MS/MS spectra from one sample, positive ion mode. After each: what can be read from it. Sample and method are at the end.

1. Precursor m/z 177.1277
strong (>30%): 177.1275 [precursor]
medium (5-30%): 59.0500 [C3H7O+] 98.9847 159.1169 [C12H15+]
weak (<5%): 91.0547 [C7H7+] 117.0702 [C9H9+] 119.0858 [C9H11+] 121.1015 [C9H13+] 131.0857 [C10H11+] 149.0235 149.0962 [C10H13O+] 159.0806 162.1040
Assignment: Ion formula C12H17O+; adduct and structure open. It comes off at 1017 s.

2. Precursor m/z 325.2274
strong (>30%): 86.0970 [C5H12N+] 91.0548 [C7H7+] 233.1649 [C14H21N2O+]
medium (5-30%): 114.8932 223.0753 325.2275 [precursor]
weak (<5%): 84.0814 [C5H10N+] 233.0597
Assignment: Ion formula C21H29N2O+; adduct and structure open. Class: Carboxylic acids and derivatives. It comes off at 991 s.

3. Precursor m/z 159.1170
strong (>30%): 131.0858 [C10H11+] 159.1171 [precursor]
medium (5-30%): 91.0548 [C7H7+] 117.0703 [C9H9+] 119.0859 [C9H11+]
weak (<5%): 105.0704 [C8H9+] 131.1180
Assignment: Ion formula C12H15+; adduct and structure open. Possibly formed in the source. It comes off at 912 s.

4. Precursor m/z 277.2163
strong (>30%): 121.1015 [C9H13+] 277.2163 [precursor]
medium (5-30%): 67.0550 [C5H7+] 81.0705 [C6H9+] 93.0704 [C7H9+] 95.0861 [C7H11+] 107.0860 [C8H11+] 109.1016 [C8H13+] 119.0859 [C9H11+] 123.1171 [C9H15+] 133.1014 [C10H13+] 135.1171 [C10H15+] 147.1170 [C11H15+] 149.1327 [C11H17+] 163.1483 [C12H19+] 175.1483 [C13H19+] 193.1225 [C12H17O2+] 207.1382 [C13H19O2+] 217.1953 [C16H25+] 221.1538 [C14H21O2+] 241.1952 [C18H25+] 259.2058 [C18H27O+]
Assignment: Ion formula C18H29O2+; adduct and structure open. It comes off at 893 s.

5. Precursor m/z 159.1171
strong (>30%): 131.0858 [C10H11+] 159.1171 [precursor]
medium (5-30%): 117.0702 [C9H9+] 119.0858 [C9H11+]
weak (<5%): 91.0549 [C7H7+] 105.0703 [C8H9+] 114.0666 131.1181
Assignment: Ion formula C12H15+; adduct and structure open. It comes off at 978 s.

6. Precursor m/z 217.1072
strong (>30%): 57.0707 [C4H9+] 71.0863 [C5H11+] 111.0445 [C6H7O2+] 155.0704 [C8H11O3+] 173.0810 [C8H13O4+] 217.1073 [precursor]
medium (5-30%): 89.0425 89.0602 [C4H9O2+] 101.0602 [C5H9O2+] 105.0373 129.0549 [C6H9O3+] 199.0970 [C10H15O4+]
weak (<5%): 69.0706 [C5H9+] 83.0498 [C5H7O+] 83.0861 [C6H11+] 87.0268
Assignment: Ion formula probably C10H17O5+. It comes off at 886 s.

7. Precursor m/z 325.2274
strong (>30%): 86.0971 [C5H12N+] 91.0548 [C7H7+] 233.1649 [C14H21N2O+]
medium (5-30%): 84.0814 [C5H10N+] 223.0753 233.0600 325.2278 [precursor]
weak (<5%): 114.8933
Assignment: Ion formula C21H29N2O+; adduct and structure open. Class: Carboxylic acids and derivatives. It comes off at 886 s.

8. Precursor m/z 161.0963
strong (>30%): 133.0650 [C9H9O+] 161.0962 [precursor]
medium (5-30%): 119.0858 [C9H11+]
weak (<5%): 91.0547 [C7H7+] 105.0703 [C8H9+] 117.0703 [C9H9+] 133.1013 [C10H13+]
Assignment: Ion formula C11H13O+; adduct and structure open. It comes off at 1001 s.

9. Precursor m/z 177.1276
strong (>30%): 177.1275 [precursor]
medium (5-30%): 59.0500 [C3H7O+] 98.9847 159.1169 [C12H15+]
weak (<5%): 91.0548 [C7H7+] 95.0861 [C7H11+] 107.0861 [C8H11+] 117.0702 [C9H9+] 119.0859 [C9H11+] 121.1015 [C9H13+] 131.0857 [C10H11+] 135.1171 [C10H15+] 149.0234 149.0961 [C10H13O+] 162.1040
Assignment: Ion formula C12H17O+; adduct and structure open. It comes off at 951 s.

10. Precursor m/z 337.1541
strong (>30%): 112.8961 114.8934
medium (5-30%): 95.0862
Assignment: Unknown. It comes off at 892 s.

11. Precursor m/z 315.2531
strong (>30%): 121.1015 [C9H13+] 139.1119 [C9H15O+] 203.1279 [C10H19O4+]
medium (5-30%): 57.0708 [C4H9+] 69.0706 [C5H9+] 81.0705 [C6H9+] 95.0861 [C7H11+] 97.0654 [C6H9O+] 97.1016 [C7H13+] 107.0859 [C8H11+] 111.1174 [C8H15+] 131.0859 [C10H11+] 149.0962 [C10H13O+] 157.1224 [C9H17O2+] 167.1069 [C10H15O2+] 185.1174 [C10H17O3+] 187.1120 259.1902
weak (<5%): 67.0550 [C5H7+]
Assignment: Dibutyl sebacate, C18H34O4, [M+H]+, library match (level 2). SMILES CCCCOC(=O)CCCCCCCCC(=O)OCCCC. (Lipids and lipid-like molecules > Fatty Acyls). It comes off at 1001 s.

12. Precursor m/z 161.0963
strong (>30%): 133.0650 [C9H9O+] 161.0962 [precursor]
medium (5-30%): 119.0859 [C9H11+]
weak (<5%): 91.0548 [C7H7+] 105.0703 [C8H9+] 117.0702 [C9H9+] 133.1014 [C10H13+]
Assignment: Ion formula C11H13O+; adduct and structure open. It comes off at 968 s.

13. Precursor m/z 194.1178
strong (>30%): 194.1177 [precursor]
medium (5-30%): 58.0660 [C3H8N+] 135.0442 [C8H7O2+]
weak (<5%): 149.0598 [C9H9O2+]
Assignment: Ion C11H16NO2+, likely [M+H]+ of C11H15NO2; structure open. It comes off at 954 s.
Candidates for C11H15NO2 [M+H]+, with the chance of each: 27% 1,3-Benzodioxolylbutanamine, CCC(N)Cc1ccc2c(c1)OCO2 | 5% 3-[[ethyl(methyl)amino]methyl]benzoic acid, CCN(C)Cc1cccc(C(=O)O)c1 | 68% not listed

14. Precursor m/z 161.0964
strong (>30%): 133.0650 [C9H9O+] 161.0963 [precursor]
medium (5-30%): 119.0859 [C9H11+]
weak (<5%): 91.0548 [C7H7+] 105.0704 [C8H9+] 133.1014 [C10H13+] 143.0859 [C11H11+]
Assignment: Ion formula C11H13O+; adduct and structure open. It comes off at 935 s.

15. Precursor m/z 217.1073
strong (>30%): 57.0707 [C4H9+] 71.0863 [C5H11+] 111.0445 [C6H7O2+] 155.0704 [C8H11O3+] 173.0810 [C8H13O4+] 217.1073 [precursor]
medium (5-30%): 69.0706 [C5H9+] 83.0498 [C5H7O+] 89.0425 89.0603 [C4H9O2+] 101.0602 [C5H9O2+] 105.0374 129.0549 [C6H9O3+] 199.0966 [C10H15O4+]
weak (<5%): 83.0862 [C6H11+]
Assignment: Ion C10H17O5+, likely [M+H]+ of C10H16O5; structure open. It comes off at 965 s.

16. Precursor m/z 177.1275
strong (>30%): 177.1275 [precursor]
medium (5-30%): 59.0500 [C3H7O+] 98.9847 159.1170 [C12H15+]
weak (<5%): 66.9688 91.0548 [C7H7+] 117.0702 [C9H9+] 119.0859 [C9H11+] 131.0857 [C10H11+] 149.0235 149.0962 [C10H13O+] 159.0804 162.1042
Assignment: Ion formula C12H17O+; adduct and structure open. It comes off at 886 s.

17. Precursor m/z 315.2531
strong (>30%): 121.1015 [C9H13+] 139.1119 [C9H15O+] 203.1280 [C10H19O4+]
medium (5-30%): 69.0706 [C5H9+] 81.0705 [C6H9+] 97.1017 [C7H13+] 107.0861 [C8H11+] 111.1173 [C8H15+] 149.0962 [C10H13O+] 157.1225 [C9H17O2+] 167.1069 [C10H15O2+] 185.1174 [C10H17O3+] 259.1906 [C14H27O4+]
weak (<5%): 57.0708 [C4H9+] 95.0861 [C7H11+] 97.0654 [C6H9O+] 131.0858 [C10H11+]
Assignment: Neutral formula C18H34O4 ([M+H]+); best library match Dibutyl sebacate, SMILES CCCCOC(=O)CCCCCCCCC(=O)OCCCC. Class: Fatty Acyls. It comes off at 968 s.

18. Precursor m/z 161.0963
strong (>30%): 133.0650 [C9H9O+] 161.0963 [precursor]
medium (5-30%): 119.0859 [C9H11+]
weak (<5%): 66.9976 91.0548 [C7H7+] 105.0703 [C8H9+] 117.0703 [C9H9+] 133.1014 [C10H13+] 143.0858 [C11H11+]
Assignment: Ion formula C11H13O+; adduct and structure open. It comes off at 902 s.

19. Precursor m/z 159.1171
strong (>30%): 131.0857 [C10H11+] 159.1170 [precursor]
medium (5-30%): 117.0703 [C9H9+] 119.0858 [C9H11+]
weak (<5%): 91.0549 [C7H7+] 105.0704 [C8H9+] 114.0665 131.1182
Assignment: Ion formula C12H15+; adduct and structure open. It comes off at 1011 s.

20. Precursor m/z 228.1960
strong (>30%): 81.0705 [C6H9+] 83.0861 [C6H11+] 95.0861 [C7H11+] 97.1017 [C7H13+] 109.1016 [C8H13+] 175.1482 [C13H19+]
medium (5-30%): 55.0551 [C4H7+] 57.0707 [C4H9+] 67.0550 [C5H7+] 69.0706 [C5H9+] 71.0498 [C4H7O+] 85.0654 [C5H9O+] 88.0762 [C4H10NO+] 93.0704 [C7H9+] 111.0808 [C7H11O+] 119.0860 [C9H11+] 123.1173 [C9H15+] 133.1013 [C10H13+] 135.1170 [C10H15+] 137.0961 147.1169 [C11H15+] 193.1591 [C13H21O+]
Assignment: Ion formula C13H26NO2+; adduct and structure open. Class: Fatty Acyls. It comes off at 985 s.

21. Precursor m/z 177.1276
strong (>30%): 177.1274 [precursor]
medium (5-30%): 59.0500 [C3H7O+] 98.9846 159.1169 [C12H15+]
weak (<5%): 91.0547 [C7H7+] 117.0701 [C9H9+] 119.0858 [C9H11+] 131.0856 [C10H11+] 135.0805 [C9H11O+] 149.0234 149.0961 [C10H13O+] 162.1040
Assignment: Ion formula C12H17O+; adduct and structure open. It comes off at 984 s.

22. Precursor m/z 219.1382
strong (>30%): 177.0912 [C11H13O2+] 219.1382 [precursor]
medium (5-30%): 57.0707 [C4H9+] 71.0862 [C5H11+] 141.0005 163.0756 [C10H11O2+] 164.0835 [C10H12O2+•] 191.1067 [C12H15O2+]
weak (<5%): 201.1636
Assignment: Ion formula C14H19O2+; adduct and structure open. It comes off at 984 s.
Candidates for C14H18O2 [M+H]+, with the chance of each: 12% 2,2,7,7-tetramethyl-3,6-dihydrofuro[3,2-g][1]benzofuran, CC1(C)Cc2ccc3c(c2O1)OC(C)(C)C3 | 12% 2,2-dimethyl-7-(2-methylprop-2-enoxy)-3H-1-benzofuran, C=C(C)COc1cccc2c1OC(C)(C)C2 | 76% not listed

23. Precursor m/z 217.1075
strong (>30%): 57.0707 [C4H9+] 71.0862 [C5H11+] 111.0445 [C6H7O2+] 155.0704 [C8H11O3+] 173.0810 [C8H13O4+] 217.1073 [precursor]
medium (5-30%): 83.0498 [C5H7O+] 83.0862 [C6H11+] 89.0426 89.0603 [C4H9O2+] 101.0603 [C5H9O2+] 105.0374 129.0548 [C6H9O3+] 199.0967 [C10H15O4+]
weak (<5%): 67.9280
Assignment: Ion formula probably C10H17O5+. It comes off at 919 s.

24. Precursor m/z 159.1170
strong (>30%): 131.0858 [C10H11+] 159.1171 [precursor]
medium (5-30%): 91.0548 [C7H7+] 117.0703 [C9H9+] 119.0859 [C9H11+]
weak (<5%): 105.0704 [C8H9+] 131.1181 144.0934
Assignment: Ion formula C12H15+; adduct and structure open. Possibly formed in the source. It comes off at 945 s.

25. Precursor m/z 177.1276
strong (>30%): 177.1275 [precursor]
medium (5-30%): 59.0500 [C3H7O+] 98.9847 159.1170 [C12H15+]
weak (<5%): 91.0548 [C7H7+] 117.0702 [C9H9+] 119.0859 [C9H11+] 121.1015 [C9H13+] 131.0857 [C10H11+] 149.0235 149.0962 [C10H13O+] 159.0809 162.1040
Assignment: Ion formula C12H17O+; adduct and structure open. It comes off at 918 s.

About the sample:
Study organism: Bathymodiolus antarcticus|1684310
Mass spectrometer: Q Exactive
Preparation in this study: Gill filament tissue extracts analysed by UPLC-MS/MS on a Q Exactive.
Sample metadata: material: gill filament
Data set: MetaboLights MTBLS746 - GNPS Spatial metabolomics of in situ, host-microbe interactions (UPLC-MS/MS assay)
